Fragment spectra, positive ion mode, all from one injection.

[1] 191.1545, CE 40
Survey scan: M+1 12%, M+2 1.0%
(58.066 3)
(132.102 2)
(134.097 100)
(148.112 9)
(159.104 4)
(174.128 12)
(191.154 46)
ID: The ion is C12H19N2+. tR 0.3 min.
Annotated peaks: 148.112 = C10H14N+ (loss of C2H5N); 174.128 = C12H16N+ (loss of NH3); 191.154 = C12H19N2+ precursor

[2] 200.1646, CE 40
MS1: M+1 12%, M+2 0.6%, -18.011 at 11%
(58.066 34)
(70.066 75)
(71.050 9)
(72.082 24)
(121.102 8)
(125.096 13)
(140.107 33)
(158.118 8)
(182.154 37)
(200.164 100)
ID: The ion is C11H22NO2+. tR 0.3 min.
Annotated peaks: 58.066 = C3H8N+; 70.066 = C4H8N+; 71.050 = C4H7O+; 72.082 = C4H10N+; 121.102 = C9H13+ (loss of C2H9NO2); 125.096 = C8H13O+ (loss of C3H9NO); 140.107 = C8H14NO+ (loss of C3H8O); 158.118 = C8H16NO2+ (loss of C3H6); 182.154 = C11H20NO+ (loss of H2O); 200.164 = C11H22NO2+ precursor

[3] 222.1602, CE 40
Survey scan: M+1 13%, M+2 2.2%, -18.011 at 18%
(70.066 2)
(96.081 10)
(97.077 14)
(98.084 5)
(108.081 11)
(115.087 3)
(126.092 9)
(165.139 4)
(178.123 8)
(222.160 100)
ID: Tentative composition C12H20N3O+. tR 0.3 min.
Annotated peaks: 70.066 = C4H8N+; 96.081 = C6H10N+; 97.077 = C5H9N2+; 108.081 = C7H10N+; 115.087 = C5H11N2O+; 126.092 = C7H12NO+ (loss of C5H8N2); 165.139 = C10H17N2+ (loss of C2H3NO); 178.123 = C11H16NO+ (loss of CH4N2); 222.160 = C12H20N3O+ precursor

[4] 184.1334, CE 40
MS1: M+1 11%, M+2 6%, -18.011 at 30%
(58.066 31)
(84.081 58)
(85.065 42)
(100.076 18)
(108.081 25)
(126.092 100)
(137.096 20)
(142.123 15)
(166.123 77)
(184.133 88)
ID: The ion is C10H18NO2+. tR 0.3 min.
Annotated peaks: 58.066 = C3H8N+; 84.081 = C5H10N+; 85.065 = C5H9O+ (loss of C5H9NO); 100.076 = C5H10NO+ (loss of C5H8O); 108.081 = C7H10N+ (loss of C3H8O2); 126.092 = C7H12NO+ (loss of C3H6O); 137.096 = C9H13O+ (loss of CH5NO); 142.123 = C8H16NO+ (loss of C2H2O); 166.123 = C10H16NO+ (loss of H2O); 184.133 = C10H18NO2+ precursor

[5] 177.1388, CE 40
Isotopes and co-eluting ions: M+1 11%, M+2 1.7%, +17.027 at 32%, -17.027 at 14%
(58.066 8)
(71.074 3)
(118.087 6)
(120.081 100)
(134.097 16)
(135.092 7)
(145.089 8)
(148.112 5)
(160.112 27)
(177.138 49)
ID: The ion is C11H17N2+. tR 0.3 min.
Annotated peaks: 58.066 = C3H8N+; 148.112 = C10H14N+ (loss of CH3N); 160.112 = C11H14N+ (loss of NH3); 177.138 = C11H17N2+ precursor

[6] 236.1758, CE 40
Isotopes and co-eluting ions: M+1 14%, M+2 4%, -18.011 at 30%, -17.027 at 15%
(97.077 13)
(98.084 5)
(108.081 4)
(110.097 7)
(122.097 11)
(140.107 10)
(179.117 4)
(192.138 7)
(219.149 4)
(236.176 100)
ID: The ion is C13H22N3O+. This ion alone may not settle the call. tR 0.3 min.
Annotated peaks: 97.077 = C5H9N2+; 108.081 = C7H10N+; 110.097 = C7H12N+; 140.107 = C8H14NO+ (loss of C5H8N2); 236.176 = C13H22N3O+ precursor

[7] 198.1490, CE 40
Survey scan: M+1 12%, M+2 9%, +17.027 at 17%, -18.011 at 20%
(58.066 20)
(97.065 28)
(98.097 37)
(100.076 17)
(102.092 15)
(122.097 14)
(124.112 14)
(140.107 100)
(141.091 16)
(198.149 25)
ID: The ion is C11H20NO2+. tR 0.3 min.
Annotated peaks: 58.066 = C3H8N+; 97.065 = C6H9O+; 98.097 = C6H12N+; 100.076 = C5H10NO+ (loss of C6H10O); 102.092 = C5H12NO+ (loss of C6H8O); 124.112 = C8H14N+ (loss of C3H6O2); 140.107 = C8H14NO+ (loss of C3H6O); 141.091 = C8H13O2+ (loss of C3H7N); 198.149 = C11H20NO2+ precursor

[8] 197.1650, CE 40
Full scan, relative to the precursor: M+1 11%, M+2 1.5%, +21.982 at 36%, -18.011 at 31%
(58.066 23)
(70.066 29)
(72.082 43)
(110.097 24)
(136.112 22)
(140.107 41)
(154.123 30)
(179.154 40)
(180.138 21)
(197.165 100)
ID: The ion is C11H21N2O+. tR 0.3 min.
Annotated peaks: 58.066 = C3H8N+; 70.066 = C4H8N+; 72.082 = C4H10N+; 110.097 = C7H12N+ (loss of C4H9NO); 136.112 = C9H14N+ (loss of C2H7NO); 140.107 = C8H14NO+ (loss of C3H7N); 154.123 = C9H16NO+ (loss of C2H5N); 179.154 = C11H19N2+ (loss of H2O); 180.138 = C11H18NO+ (loss of NH3); 197.165 = C11H21N2O+ precursor

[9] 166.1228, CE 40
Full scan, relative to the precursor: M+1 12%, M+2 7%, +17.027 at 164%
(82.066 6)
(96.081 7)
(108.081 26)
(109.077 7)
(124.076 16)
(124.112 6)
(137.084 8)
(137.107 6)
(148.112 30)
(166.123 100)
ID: The ion is C10H16NO+. tR 0.3 min.
Annotated peaks: 82.066 = C5H8N+ (loss of C5H8O); 96.081 = C6H10N+ (loss of C4H6O); 108.081 = C7H10N+ (loss of C3H6O); 124.076 = C7H10NO+ (loss of C3H6); 124.112 = C8H14N+ (loss of C2H2O); 137.084 = C8H11NO+•; 148.112 = C10H14N+ (loss of H2O); 166.123 = C10H16NO+ precursor

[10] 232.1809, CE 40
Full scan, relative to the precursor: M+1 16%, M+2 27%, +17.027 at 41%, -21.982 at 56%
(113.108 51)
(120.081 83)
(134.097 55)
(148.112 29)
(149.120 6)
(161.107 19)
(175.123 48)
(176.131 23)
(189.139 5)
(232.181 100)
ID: The ion is C14H22N3+. This ion alone may not settle the call. tR 0.3 min.
Annotated peaks: 113.108 = C6H13N2+; 148.112 = C10H14N+ (loss of C4H8N2); 161.107 = C10H13N2+ (loss of C4H9N); 176.131 = C11H16N2+•; 189.139 = C12H17N2+ (loss of C2H5N); 232.181 = C14H22N3+ precursor

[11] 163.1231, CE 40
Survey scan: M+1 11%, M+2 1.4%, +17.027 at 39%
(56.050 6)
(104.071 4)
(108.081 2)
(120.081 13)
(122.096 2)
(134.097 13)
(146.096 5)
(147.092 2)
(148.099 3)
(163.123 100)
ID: The ion is C10H15N2+. tR 0.3 min.
Annotated peaks: 56.050 = C3H6N+; 108.081 = C7H10N+ (loss of C3H5N); 146.096 = C10H12N+ (loss of NH3); 147.092 = C9H11N2+ (loss of CH4); 163.123 = C10H15N2+ precursor

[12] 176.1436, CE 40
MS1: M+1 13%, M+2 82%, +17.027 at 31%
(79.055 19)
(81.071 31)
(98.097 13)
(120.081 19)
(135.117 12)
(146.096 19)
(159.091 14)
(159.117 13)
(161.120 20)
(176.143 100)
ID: The ion is C12H18N+. tR 0.3 min.
Annotated peaks: 79.055 = C6H7+ (loss of C6H11N); 81.071 = C6H9+ (loss of C6H9N); 98.097 = C6H12N+ (loss of C6H6); 135.117 = C10H15+ (loss of C2H3N); 146.096 = C10H12N+ (loss of C2H6); 159.117 = C12H15+ (loss of NH3); 161.120 = C11H15N+•; 176.143 = C12H18N+ precursor

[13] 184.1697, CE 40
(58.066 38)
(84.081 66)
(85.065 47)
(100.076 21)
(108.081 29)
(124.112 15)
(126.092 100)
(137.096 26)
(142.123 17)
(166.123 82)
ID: The ion is C11H22NO+. This ion alone may not settle the call. tR 0.4 min.
Annotated peaks: 58.066 = C3H8N+; 84.081 = C5H10N+; 85.065 = C5H9O+ (loss of C6H13N); 100.076 = C5H10NO+ (loss of C6H12); 124.112 = C8H14N+ (loss of C3H8O); 126.092 = C7H12NO+ (loss of C4H10); 142.123 = C8H16NO+ (loss of C3H6)

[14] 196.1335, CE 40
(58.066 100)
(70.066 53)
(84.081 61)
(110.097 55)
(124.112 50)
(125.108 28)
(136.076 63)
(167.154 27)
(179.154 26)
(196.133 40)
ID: The ion is C11H18NO2+. tR 0.5 min.
Annotated peaks: 58.066 = C3H8N+; 70.066 = C4H8N+; 84.081 = C5H10N+; 110.097 = C7H12N+ (loss of C4H6O2); 124.112 = C8H14N+ (loss of C3H4O2); 136.076 = C8H10NO+ (loss of C3H8O); 196.133 = C11H18NO2+ precursor

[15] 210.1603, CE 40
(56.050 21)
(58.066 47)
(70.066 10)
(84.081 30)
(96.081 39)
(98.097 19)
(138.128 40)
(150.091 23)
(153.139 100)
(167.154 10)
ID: The ion is C11H20N3O+. This ion alone may not settle the call. tR 0.5 min.
Annotated peaks: 56.050 = C3H6N+; 58.066 = C3H8N+; 70.066 = C4H8N+; 84.081 = C5H10N+; 96.081 = C6H10N+; 98.097 = C6H12N+; 138.128 = C9H16N+ (loss of C2H4N2O); 150.091 = C9H12NO+ (loss of C2H8N2); 153.139 = C9H17N2+ (loss of C2H3NO); 167.154 = C10H19N2+ (loss of HNCO)

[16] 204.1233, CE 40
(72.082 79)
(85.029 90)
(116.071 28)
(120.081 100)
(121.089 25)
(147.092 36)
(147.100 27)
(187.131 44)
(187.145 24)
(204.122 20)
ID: The ion is C9H18NO4+. tR 0.6 min.
Annotated peaks: 72.082 = C4H10N+; 85.029 = C4H5O2+; 116.071 = C5H10NO2+ (loss of C4H8O2); 121.089 = C8H11N+•; 204.122 = C9H18NO4+ precursor

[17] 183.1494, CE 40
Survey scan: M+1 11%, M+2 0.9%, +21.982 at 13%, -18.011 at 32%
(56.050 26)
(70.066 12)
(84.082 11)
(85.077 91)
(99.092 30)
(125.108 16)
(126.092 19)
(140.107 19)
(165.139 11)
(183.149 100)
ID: The ion is C10H19N2O+. tR 0.6 min.
Annotated peaks: 56.050 = C3H6N+; 70.066 = C4H8N+; 84.082 = C5H10N+ (loss of C5H9NO); 85.077 = C4H9N2+ (loss of C6H10O); 99.092 = C5H11N2+ (loss of C5H8O); 125.108 = C7H13N2+ (loss of C3H6O); 126.092 = C7H12NO+ (loss of C3H7N); 140.107 = C8H14NO+ (loss of C2H5N); 165.139 = C10H17N2+ (loss of H2O); 183.149 = C10H19N2O+ precursor

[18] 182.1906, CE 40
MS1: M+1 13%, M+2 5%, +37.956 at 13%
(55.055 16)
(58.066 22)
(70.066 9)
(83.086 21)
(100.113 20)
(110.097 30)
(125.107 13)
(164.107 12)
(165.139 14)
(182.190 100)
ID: The ion is C12H24N+. tR 0.6 min.
Annotated peaks: 55.055 = C4H7+; 58.066 = C3H8N+; 70.066 = C4H8N+; 83.086 = C6H11+ (loss of C6H13N); 100.113 = C6H14N+ (loss of C6H10); 110.097 = C7H12N+ (loss of C5H12); 182.190 = C12H24N+ precursor

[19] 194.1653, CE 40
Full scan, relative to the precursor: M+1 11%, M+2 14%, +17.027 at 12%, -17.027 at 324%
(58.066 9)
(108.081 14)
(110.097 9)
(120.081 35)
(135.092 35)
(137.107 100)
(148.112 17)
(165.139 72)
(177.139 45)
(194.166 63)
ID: The ion is C11H20N3+. tR 0.6 min.
Annotated peaks: 58.066 = C3H8N+; 108.081 = C7H10N+ (loss of C4H10N2); 110.097 = C7H12N+ (loss of C4H8N2); 137.107 = C8H13N2+ (loss of C3H7N); 148.112 = C10H14N+ (loss of CH6N2); 165.139 = C10H17N2+ (loss of CH3N); 194.166 = C11H20N3+ precursor

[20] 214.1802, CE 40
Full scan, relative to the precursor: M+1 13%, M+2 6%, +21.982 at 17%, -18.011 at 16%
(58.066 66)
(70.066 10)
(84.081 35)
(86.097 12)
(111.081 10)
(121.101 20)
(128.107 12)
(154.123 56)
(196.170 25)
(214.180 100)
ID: The ion is C12H24NO2+. tR 0.6 min.
Annotated peaks: 58.066 = C3H8N+; 70.066 = C4H8N+; 84.081 = C5H10N+; 86.097 = C5H12N+; 111.081 = C7H11O+; 121.101 = C9H13+ (loss of C3H11NO2); 128.107 = C7H14NO+ (loss of C5H10O); 154.123 = C9H16NO+ (loss of C3H8O); 196.170 = C12H22NO+ (loss of H2O); 214.180 = C12H24NO2+ precursor

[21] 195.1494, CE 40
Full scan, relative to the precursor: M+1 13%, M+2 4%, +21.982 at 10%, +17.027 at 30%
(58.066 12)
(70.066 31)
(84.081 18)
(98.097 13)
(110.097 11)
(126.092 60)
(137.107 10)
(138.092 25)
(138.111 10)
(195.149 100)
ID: The ion is C11H19N2O+. tR 0.6 min.
Annotated peaks: 58.066 = C3H8N+; 70.066 = C4H8N+; 84.081 = C5H10N+; 98.097 = C6H12N+ (loss of C5H7NO); 110.097 = C7H12N+ (loss of C4H7NO); 126.092 = C7H12NO+ (loss of C4H7N); 137.107 = C8H13N2+ (loss of C3H6O); 138.092 = C8H12NO+ (loss of C3H7N); 195.149 = C11H19N2O+ precursor

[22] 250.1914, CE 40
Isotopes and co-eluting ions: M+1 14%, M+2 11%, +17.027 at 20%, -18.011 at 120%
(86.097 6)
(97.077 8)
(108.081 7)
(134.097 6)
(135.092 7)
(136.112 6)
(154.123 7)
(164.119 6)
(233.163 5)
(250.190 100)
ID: Unknown. tR 0.6 min.

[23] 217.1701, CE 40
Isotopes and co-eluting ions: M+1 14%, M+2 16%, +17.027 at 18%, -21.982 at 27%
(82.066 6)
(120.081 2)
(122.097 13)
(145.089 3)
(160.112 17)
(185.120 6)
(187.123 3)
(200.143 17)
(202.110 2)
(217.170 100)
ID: The ion is C14H21N2+. This ion alone may not settle the call. tR 0.6 min.
Annotated peaks: 82.066 = C5H8N+; 145.089 = C10H11N+•; 160.112 = C11H14N+ (loss of C3H7N); 217.170 = C14H21N2+ precursor

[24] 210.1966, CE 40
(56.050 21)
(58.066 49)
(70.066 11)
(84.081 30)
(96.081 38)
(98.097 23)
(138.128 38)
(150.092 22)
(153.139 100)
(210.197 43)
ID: The ion is C12H24N3+. tR 0.7 min.
Annotated peaks: 56.050 = C3H6N+; 58.066 = C3H8N+; 70.066 = C4H8N+; 84.081 = C5H10N+; 96.081 = C6H10N+; 98.097 = C6H12N+; 138.128 = C9H16N+ (loss of C3H8N2); 153.139 = C9H17N2+ (loss of C3H7N); 210.197 = C12H24N3+ precursor

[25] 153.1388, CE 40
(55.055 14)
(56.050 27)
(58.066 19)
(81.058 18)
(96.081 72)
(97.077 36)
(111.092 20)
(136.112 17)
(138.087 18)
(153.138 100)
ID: The ion is C9H17N2+. tR 0.7 min.
Annotated peaks: 55.055 = C4H7+ (loss of C5H10N2); 56.050 = C3H6N+ (loss of C6H11N); 58.066 = C3H8N+ (loss of C6H9N); 96.081 = C6H10N+ (loss of C3H7N); 97.077 = C5H9N2+ (loss of C4H8); 111.092 = C6H11N2+ (loss of C3H6); 136.112 = C9H14N+ (loss of NH3); 153.138 = C9H17N2+ precursor

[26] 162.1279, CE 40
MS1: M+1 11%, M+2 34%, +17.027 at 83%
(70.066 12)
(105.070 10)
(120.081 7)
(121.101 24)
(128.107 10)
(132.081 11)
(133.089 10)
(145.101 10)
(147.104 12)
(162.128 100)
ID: The ion is C11H16N+. tR 0.7 min.
Annotated peaks: 70.066 = C4H8N+ (loss of C7H8); 105.070 = C8H9+ (loss of C3H7N); 121.101 = C9H13+ (loss of C2H3N); 132.081 = C9H10N+ (loss of C2H6); 145.101 = C11H13+ (loss of NH3); 147.104 = C10H13N+•; 162.128 = C11H16N+ precursor

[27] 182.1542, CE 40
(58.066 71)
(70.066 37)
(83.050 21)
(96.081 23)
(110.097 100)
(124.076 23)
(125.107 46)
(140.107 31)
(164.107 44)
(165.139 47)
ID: The ion is C11H20NO+. tR 0.7 min.
Annotated peaks: 58.066 = C3H8N+; 70.066 = C4H8N+; 83.050 = C5H7O+ (loss of C6H13N); 96.081 = C6H10N+ (loss of C5H10O); 110.097 = C7H12N+ (loss of C4H8O); 124.076 = C7H10NO+ (loss of C4H10); 140.107 = C8H14NO+ (loss of C3H6)

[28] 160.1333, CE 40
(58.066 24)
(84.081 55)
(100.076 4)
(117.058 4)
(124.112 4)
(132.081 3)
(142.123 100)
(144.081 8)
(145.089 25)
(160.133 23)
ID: The ion is C8H18NO2+. tR 0.7 min.
Annotated peaks: 58.066 = C3H8N+; 84.081 = C5H10N+ (loss of C3H8O2); 124.112 = C8H14N+ (loss of 2 H2O); 142.123 = C8H16NO+ (loss of H2O); 160.133 = C8H18NO2+ precursor

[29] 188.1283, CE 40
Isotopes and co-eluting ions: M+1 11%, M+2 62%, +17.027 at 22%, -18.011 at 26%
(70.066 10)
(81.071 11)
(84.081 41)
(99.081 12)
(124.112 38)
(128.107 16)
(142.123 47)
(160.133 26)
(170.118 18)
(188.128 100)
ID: The ion is C9H18NO3+. tR 0.7 min.
Annotated peaks: 70.066 = C4H8N+; 81.071 = C6H9+; 84.081 = C5H10N+; 99.081 = C6H11O+ (loss of C3H7NO2); 124.112 = C8H14N+ (loss of CH2O2 + H2O); 128.107 = C7H14NO+ (loss of C2H4O2); 142.123 = C8H16NO+ (loss of CH2O2); 160.133 = C8H18NO2+ (loss of CO); 170.118 = C9H16NO2+ (loss of H2O); 188.128 = C9H18NO3+ precursor

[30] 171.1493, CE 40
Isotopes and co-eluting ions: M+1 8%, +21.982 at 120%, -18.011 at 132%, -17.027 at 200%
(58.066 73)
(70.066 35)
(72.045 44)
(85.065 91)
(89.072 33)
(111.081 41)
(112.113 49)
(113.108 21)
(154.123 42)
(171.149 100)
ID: Ion C9H19N2O+, likely [M+H]+ of C9H18N2O; structure open. tR 0.7 min.
Annotated peaks: 58.066 = C3H8N+; 70.066 = C4H8N+; 72.045 = C3H6NO+ (loss of C6H13N); 85.065 = C5H9O+ (loss of C4H10N2); 89.072 = C3H9N2O+ (loss of C6H10); 111.081 = C7H11O+ (loss of C2H8N2); 112.113 = C7H14N+ (loss of C2H5NO); 113.108 = C6H13N2+ (loss of C3H6O); 154.123 = C9H16NO+ (loss of NH3); 171.149 = C9H19N2O+ precursor

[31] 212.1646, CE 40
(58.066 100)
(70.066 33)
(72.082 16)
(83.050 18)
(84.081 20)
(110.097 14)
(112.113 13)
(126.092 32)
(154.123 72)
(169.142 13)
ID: The ion is C12H22NO2+. tR 0.7 min.
Annotated peaks: 58.066 = C3H8N+; 70.066 = C4H8N+; 72.082 = C4H10N+; 83.050 = C5H7O+; 84.081 = C5H10N+; 110.097 = C7H12N+; 112.113 = C7H14N+; 126.092 = C7H12NO+ (loss of C5H10O); 154.123 = C9H16NO+ (loss of C3H6O)

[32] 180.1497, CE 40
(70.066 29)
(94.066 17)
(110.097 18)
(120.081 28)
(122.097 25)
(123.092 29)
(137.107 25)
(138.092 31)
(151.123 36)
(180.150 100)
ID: The ion is C10H18N3+. tR 0.7 min.
Annotated peaks: 70.066 = C4H8N+; 94.066 = C6H8N+ (loss of C4H10N2); 110.097 = C7H12N+ (loss of C3H6N2); 123.092 = C7H11N2+ (loss of C3H7N); 137.107 = C8H13N2+ (loss of C2H5N); 151.123 = C9H15N2+ (loss of CH3N); 180.150 = C10H18N3+ precursor

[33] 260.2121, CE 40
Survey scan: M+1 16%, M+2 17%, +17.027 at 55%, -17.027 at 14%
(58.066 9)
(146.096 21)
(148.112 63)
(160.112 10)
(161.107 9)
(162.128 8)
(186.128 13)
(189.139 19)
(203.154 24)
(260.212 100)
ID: The ion is C16H26N3+. This ion alone may not settle the call. tR 0.7 min.
Annotated peaks: 58.066 = C3H8N+; 146.096 = C10H12N+; 148.112 = C10H14N+; 160.112 = C11H14N+; 161.107 = C10H13N2+ (loss of C6H13N); 162.128 = C11H16N+ (loss of C5H10N2); 260.212 = C16H26N3+ precursor

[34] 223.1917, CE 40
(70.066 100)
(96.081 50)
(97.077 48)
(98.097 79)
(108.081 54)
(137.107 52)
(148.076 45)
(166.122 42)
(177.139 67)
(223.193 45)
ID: The ion is C12H23N4+. This ion alone may not settle the call. tR 0.8 min.
Annotated peaks: 70.066 = C4H8N+; 96.081 = C6H10N+; 97.077 = C5H9N2+; 98.097 = C6H12N+; 108.081 = C7H10N+; 137.107 = C8H13N2+ (loss of C4H10N2); 166.122 = C8H14N4+•; 223.193 = C12H23N4+ precursor

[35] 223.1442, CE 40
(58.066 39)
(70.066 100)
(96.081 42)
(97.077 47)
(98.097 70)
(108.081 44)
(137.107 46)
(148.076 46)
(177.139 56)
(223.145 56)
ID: The ion is C12H19N2O2+. This ion alone may not settle the call. tR 0.8 min.
Annotated peaks: 58.066 = C3H8N+; 70.066 = C4H8N+; 96.081 = C6H10N+; 97.077 = C5H9N2+; 98.097 = C6H12N+; 108.081 = C7H10N+; 137.107 = C8H13N2+ (loss of C4H6O2); 148.076 = C9H10NO+ (loss of C3H9NO); 177.139 = C11H17N2+ (loss of CH2O2); 223.145 = C12H19N2O2+ precursor

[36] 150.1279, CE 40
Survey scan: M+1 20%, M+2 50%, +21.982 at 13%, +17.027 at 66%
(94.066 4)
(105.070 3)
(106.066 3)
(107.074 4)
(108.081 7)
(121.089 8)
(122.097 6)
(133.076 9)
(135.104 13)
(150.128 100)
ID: The ion is C10H16N+. tR 0.9 min.
Annotated peaks: 94.066 = C6H8N+ (loss of C4H8); 105.070 = C8H9+ (loss of C2H7N); 106.066 = C7H8N+ (loss of C3H8); 107.074 = C7H9N+•; 108.081 = C7H10N+ (loss of C3H6); 121.089 = C8H11N+•; 150.128 = C10H16N+ precursor

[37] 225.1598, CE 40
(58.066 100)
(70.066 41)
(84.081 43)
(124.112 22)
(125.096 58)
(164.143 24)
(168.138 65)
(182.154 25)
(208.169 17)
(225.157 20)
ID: The ion is C12H21N2O2+. This ion alone may not settle the call. tR 0.9 min.
Annotated peaks: 58.066 = C3H8N+; 70.066 = C4H8N+; 84.081 = C5H10N+; 124.112 = C8H14N+; 125.096 = C8H13O+; 164.143 = C11H18N+ (loss of CH3NO2); 168.138 = C10H18NO+ (loss of C2H3NO); 182.154 = C11H20NO+ (loss of HNCO)

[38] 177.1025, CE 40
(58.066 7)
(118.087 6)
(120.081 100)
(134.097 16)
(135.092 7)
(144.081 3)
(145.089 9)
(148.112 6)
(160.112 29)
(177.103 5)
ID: The ion is C10H13N2O+. tR 0.9 min.
Annotated peaks: 58.066 = C3H8N+; 177.103 = C10H13N2O+ precursor

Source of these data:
Organism or sample type: Mus musculus
Instrument: Thermo Q Exactive Plus Orbitrap
This injection: material: heart; method: positive ion mode, reversed phase C18; genotype: hepatocyte-specific Fgf21 knockout (Alb-Cre); treatment: transverse aortic constriction; time: 8 weeks post-surgery; surgery: TAC
Project: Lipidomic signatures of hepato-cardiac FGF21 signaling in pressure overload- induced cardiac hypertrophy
